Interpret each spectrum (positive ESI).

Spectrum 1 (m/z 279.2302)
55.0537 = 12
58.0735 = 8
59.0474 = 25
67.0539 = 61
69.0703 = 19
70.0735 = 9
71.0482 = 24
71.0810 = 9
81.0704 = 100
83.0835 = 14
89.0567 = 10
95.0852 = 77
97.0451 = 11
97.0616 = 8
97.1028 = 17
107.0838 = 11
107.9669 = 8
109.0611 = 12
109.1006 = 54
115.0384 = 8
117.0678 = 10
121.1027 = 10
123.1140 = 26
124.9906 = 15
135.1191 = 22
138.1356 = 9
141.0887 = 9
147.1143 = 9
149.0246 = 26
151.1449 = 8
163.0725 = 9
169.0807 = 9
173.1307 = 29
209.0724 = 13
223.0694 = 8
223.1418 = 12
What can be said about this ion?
Ion formula C18H31O2+; adduct and structure open. Retention 16.3 min.
Peak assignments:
m/z 55.0537 C4H7+
m/z 67.0539 C5H7+
m/z 69.0703 C5H9+
m/z 71.0482 C4H7O+
m/z 81.0704 C6H9+
m/z 95.0852 C7H11+
m/z 109.1006 C8H13+

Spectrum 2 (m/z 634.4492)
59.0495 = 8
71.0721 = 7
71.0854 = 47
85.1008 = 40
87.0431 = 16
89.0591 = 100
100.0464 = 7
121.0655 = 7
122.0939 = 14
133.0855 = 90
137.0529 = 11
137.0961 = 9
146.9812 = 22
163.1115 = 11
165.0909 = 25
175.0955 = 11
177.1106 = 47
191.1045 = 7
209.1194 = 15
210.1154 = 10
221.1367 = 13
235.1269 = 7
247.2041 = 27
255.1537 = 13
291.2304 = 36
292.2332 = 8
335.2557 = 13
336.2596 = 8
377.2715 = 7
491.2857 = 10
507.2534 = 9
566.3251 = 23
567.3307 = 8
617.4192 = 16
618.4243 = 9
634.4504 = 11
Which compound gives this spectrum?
C33H60O10, [M+NH4]+: Nonoxynol-9 or an isomer (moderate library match). CCCCCCCCCc1ccc(OCCOCCOCCOCCOCCOCCOCCOCCOCCO)cc1. (Benzenoids / Phenol ethers). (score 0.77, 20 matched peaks). Retention 17.1 min.
Peak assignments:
m/z 71.0854 C5H11+
m/z 85.1008 C6H13+
m/z 87.0431 C4H7O2+
m/z 89.0591 C4H9O2+
m/z 121.0655 C8H9O+
m/z 133.0855 C6H13O3+
m/z 163.1115 C11H15O+
m/z 165.0909 C10H13O2+
m/z 175.0955 C8H15O4+
m/z 177.1106 C8H17O4+
m/z 209.1194 C15H15N+•
m/z 221.1367 C10H21O5+
m/z 247.2041 C17H27O+
m/z 291.2304 C19H31O2+
m/z 335.2557 C21H35O3+
m/z 491.2857 C24H43O10+
m/z 634.4504 precursor

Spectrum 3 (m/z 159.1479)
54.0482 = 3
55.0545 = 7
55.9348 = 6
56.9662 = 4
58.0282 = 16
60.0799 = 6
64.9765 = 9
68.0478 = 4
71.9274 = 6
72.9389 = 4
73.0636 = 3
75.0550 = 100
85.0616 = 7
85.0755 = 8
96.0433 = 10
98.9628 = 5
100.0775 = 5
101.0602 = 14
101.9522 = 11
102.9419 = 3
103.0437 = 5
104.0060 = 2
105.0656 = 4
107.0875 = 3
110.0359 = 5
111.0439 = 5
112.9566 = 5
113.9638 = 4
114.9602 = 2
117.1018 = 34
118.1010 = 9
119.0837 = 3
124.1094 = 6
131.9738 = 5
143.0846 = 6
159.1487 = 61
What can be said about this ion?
C8H19N2O+; most likely C8H18N2O as [M+H]+. No structure assigned. Retention 13.8 min.
Candidates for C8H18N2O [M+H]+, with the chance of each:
methyl N,N'-di(propan-2-yl)carbamimidate, COC(=NC(C)C)NC(C)C, p=33%
not listed, p=67%
Peak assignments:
m/z 55.0545 C4H7+
m/z 58.0282 C2H4NO+
m/z 60.0799 C3H10N+
m/z 75.0550 C2H7N2O+
m/z 85.0755 C4H9N2+
m/z 117.1018 C5H13N2O+
m/z 159.1487 precursor

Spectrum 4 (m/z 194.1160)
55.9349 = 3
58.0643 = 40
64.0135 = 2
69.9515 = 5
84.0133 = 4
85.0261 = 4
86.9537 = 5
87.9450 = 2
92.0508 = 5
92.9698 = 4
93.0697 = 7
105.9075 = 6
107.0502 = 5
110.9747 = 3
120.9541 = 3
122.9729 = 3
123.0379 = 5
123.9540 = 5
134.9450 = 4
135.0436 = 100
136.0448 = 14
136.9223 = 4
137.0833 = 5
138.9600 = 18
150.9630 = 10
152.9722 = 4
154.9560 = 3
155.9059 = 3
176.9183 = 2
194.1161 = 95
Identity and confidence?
C11H16NO2+; most likely C11H15NO2 as [M+H]+. No structure assigned. Retention 22.2 min.
Peak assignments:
m/z 58.0643 C3H8N+
m/z 93.0697 C7H9+
m/z 135.0436 C8H7O2+
m/z 194.1161 precursor

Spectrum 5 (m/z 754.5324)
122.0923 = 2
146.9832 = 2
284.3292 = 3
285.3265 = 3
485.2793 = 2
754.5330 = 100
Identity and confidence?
Unassigned. Retention 16.5 min.

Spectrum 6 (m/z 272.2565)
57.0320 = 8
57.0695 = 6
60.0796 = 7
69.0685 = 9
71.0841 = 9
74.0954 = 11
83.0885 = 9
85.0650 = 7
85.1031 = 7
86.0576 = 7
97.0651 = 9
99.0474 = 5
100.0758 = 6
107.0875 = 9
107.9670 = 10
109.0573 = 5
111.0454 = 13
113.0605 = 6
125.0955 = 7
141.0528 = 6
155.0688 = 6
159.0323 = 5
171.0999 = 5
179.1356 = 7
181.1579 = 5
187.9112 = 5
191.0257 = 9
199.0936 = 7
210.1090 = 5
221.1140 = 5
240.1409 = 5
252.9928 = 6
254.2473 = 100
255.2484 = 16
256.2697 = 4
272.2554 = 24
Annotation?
Ion formula C16H34NO2+; adduct and structure open. Retention 13.3 min.
Peak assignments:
m/z 57.0695 C4H9+
m/z 60.0796 C3H10N+
m/z 74.0954 C4H12N+
m/z 85.0650 C5H9O+
m/z 97.0651 C6H9O+
m/z 100.0758 C5H10NO+
m/z 113.0605 C6H9O2+
m/z 125.0955 C8H13O+
m/z 254.2473 C16H32NO+
m/z 272.2554 precursor

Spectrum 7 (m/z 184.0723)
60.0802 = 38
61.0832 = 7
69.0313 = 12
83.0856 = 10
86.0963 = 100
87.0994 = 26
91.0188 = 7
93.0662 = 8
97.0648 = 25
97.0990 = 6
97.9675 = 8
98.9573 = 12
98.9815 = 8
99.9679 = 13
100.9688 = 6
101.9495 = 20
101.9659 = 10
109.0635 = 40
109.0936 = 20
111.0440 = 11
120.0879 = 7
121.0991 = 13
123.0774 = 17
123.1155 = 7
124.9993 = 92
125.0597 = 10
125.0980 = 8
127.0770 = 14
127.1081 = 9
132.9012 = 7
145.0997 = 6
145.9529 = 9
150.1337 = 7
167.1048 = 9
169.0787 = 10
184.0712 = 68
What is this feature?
Ion formula C5H15NO4P+; adduct and structure open. Class: Organic phosphoric acids and derivatives. Possibly formed in the source. Retention 17.5 min.
Peak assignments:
m/z 60.0802 C3H10N+
m/z 86.0963 C5H12N+
m/z 124.9993 C2H6O4P+
m/z 184.0712 precursor

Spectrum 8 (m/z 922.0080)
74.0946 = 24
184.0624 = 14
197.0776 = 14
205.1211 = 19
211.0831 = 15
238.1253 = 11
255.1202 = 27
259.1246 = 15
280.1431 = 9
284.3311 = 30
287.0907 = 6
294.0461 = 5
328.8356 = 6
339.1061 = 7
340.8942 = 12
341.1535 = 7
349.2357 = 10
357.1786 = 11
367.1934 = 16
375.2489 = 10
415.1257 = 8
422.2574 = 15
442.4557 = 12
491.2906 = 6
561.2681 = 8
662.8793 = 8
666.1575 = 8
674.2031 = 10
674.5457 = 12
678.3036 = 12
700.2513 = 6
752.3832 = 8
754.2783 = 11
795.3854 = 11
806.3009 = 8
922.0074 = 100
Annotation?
Unassigned. Retention 15.5 min.

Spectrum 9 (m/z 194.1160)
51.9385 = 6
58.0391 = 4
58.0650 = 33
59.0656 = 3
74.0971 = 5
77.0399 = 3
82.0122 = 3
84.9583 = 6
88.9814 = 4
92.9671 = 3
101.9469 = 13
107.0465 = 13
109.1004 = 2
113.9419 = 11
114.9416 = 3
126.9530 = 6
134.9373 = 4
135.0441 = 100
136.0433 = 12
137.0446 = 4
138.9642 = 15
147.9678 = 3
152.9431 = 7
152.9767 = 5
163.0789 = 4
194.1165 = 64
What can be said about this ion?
C11H16NO2+; most likely C11H15NO2 as [M+H]+. No structure assigned. Retention 25.9 min.
Peak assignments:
m/z 58.0650 C3H8N+
m/z 74.0971 C4H12N+
m/z 135.0441 C8H7O2+
m/z 194.1165 precursor

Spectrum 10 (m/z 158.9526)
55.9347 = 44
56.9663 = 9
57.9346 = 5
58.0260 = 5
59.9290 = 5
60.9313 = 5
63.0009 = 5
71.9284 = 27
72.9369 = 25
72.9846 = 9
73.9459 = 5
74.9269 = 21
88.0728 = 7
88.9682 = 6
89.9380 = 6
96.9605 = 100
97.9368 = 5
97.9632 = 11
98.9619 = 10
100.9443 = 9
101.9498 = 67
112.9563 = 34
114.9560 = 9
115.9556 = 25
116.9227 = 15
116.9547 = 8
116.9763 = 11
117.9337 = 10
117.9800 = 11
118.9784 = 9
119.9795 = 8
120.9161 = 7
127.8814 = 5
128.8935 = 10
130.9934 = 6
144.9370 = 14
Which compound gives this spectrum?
No confident match or formula. Retention 20.2 min.

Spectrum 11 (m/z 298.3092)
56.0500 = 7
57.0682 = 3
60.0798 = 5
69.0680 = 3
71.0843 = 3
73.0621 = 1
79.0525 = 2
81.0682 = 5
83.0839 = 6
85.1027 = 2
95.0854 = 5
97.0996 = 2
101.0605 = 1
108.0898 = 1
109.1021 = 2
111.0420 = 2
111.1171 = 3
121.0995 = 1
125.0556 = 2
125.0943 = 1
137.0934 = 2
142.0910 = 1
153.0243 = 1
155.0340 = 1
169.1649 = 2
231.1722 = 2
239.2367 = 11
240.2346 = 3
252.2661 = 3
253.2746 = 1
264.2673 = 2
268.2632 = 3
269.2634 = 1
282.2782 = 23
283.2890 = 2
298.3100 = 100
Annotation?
Ion formula C19H40NO+; adduct and structure open. Retention 15.1 min.
Peak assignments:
m/z 56.0500 C3H6N+
m/z 60.0798 C3H10N+
m/z 71.0843 C5H11+
m/z 95.0854 C7H11+
m/z 111.1171 C8H15+
m/z 239.2367 C16H31O+
m/z 252.2661 C17H34N+
m/z 264.2673 C18H34N+
m/z 268.2632 C17H34NO+
m/z 282.2782 C18H36NO+
m/z 298.3100 precursor

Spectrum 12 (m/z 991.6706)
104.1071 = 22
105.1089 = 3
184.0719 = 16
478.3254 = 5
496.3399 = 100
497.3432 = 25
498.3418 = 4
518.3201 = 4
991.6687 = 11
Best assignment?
Ion formula C48H101N2O14P2+; adduct and structure open. Class: Glycerophospholipids. Retention 17.7 min.
Peak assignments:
m/z 104.1071 C5H14NO+
m/z 184.0719 C5H15NO4P+
m/z 478.3254 C24H49NO6P+
m/z 991.6687 precursor

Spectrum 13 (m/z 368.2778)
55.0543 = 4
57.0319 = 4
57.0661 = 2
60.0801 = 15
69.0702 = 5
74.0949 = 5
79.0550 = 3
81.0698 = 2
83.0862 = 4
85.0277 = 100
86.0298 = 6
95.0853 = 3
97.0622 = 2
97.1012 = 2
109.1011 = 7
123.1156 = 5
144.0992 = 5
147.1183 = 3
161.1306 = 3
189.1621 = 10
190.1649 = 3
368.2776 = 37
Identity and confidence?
Ion formula C21H38NO4+; adduct and structure open. Class: Fatty Acyls. Retention 13.8 min.
Peak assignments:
m/z 60.0801 C3H10N+
m/z 69.0702 C5H9+
m/z 85.0277 C4H5O2+
m/z 109.1011 C8H13+
m/z 123.1156 C9H15+
m/z 189.1621 C14H21+
m/z 368.2776 precursor

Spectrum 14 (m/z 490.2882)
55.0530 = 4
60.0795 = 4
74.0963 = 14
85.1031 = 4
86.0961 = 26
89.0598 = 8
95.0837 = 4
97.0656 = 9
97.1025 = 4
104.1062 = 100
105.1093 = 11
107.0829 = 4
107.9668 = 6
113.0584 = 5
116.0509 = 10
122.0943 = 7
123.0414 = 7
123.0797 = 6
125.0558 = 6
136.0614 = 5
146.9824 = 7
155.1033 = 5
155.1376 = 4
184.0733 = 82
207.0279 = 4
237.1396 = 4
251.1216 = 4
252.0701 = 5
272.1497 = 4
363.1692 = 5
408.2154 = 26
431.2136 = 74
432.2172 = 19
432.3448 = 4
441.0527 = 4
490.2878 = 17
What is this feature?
C22H46NO7P, [M+Na]+: LPC 14:0 or an isomer (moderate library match). Belongs to lysophosphatidylcholine. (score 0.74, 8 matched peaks). Retention 16.8 min.
Peak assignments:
m/z 60.0795 C3H10N+
m/z 86.0961 C5H12N+
m/z 104.1062 C5H14NO+
m/z 431.2136 C19H37NaO7P+
m/z 490.2878 precursor

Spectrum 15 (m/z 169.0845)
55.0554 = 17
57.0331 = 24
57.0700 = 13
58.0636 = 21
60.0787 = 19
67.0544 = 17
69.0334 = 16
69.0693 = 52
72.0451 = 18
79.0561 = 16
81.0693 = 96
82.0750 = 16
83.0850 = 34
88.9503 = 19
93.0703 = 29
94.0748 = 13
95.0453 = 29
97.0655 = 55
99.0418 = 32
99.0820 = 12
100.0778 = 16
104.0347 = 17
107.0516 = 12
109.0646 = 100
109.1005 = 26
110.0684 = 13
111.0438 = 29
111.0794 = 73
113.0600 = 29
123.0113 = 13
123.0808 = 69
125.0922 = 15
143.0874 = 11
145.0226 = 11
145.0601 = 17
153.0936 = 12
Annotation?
Ion formula C9H13O3+; adduct and structure open. Retention 13.1 min.
Peak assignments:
m/z 57.0331 C3H5O+
m/z 57.0700 C4H9+
m/z 67.0544 C5H7+
m/z 69.0334 C4H5O+
m/z 69.0693 C5H9+
m/z 81.0693 C6H9+
m/z 83.0850 C6H11+
m/z 93.0703 C7H9+
m/z 97.0655 C6H9O+
m/z 109.0646 C7H9O+
m/z 111.0438 C6H7O2+
m/z 111.0794 C7H11O+
m/z 113.0600 C6H9O2+
m/z 123.0808 C8H11O+

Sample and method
Study organism: Homo sapiens
Mass spectrometer: 6545 Q-TOF LC/MS
Preparation in this study: 5 million A549 cells extracted with cold methanol/water, lyophilized, redissolved in acetonitrile/water; Agilent 1290 UHPLC with Poroshell 120 SB-C18 column, Agilent 6545 Q-TOF.
Data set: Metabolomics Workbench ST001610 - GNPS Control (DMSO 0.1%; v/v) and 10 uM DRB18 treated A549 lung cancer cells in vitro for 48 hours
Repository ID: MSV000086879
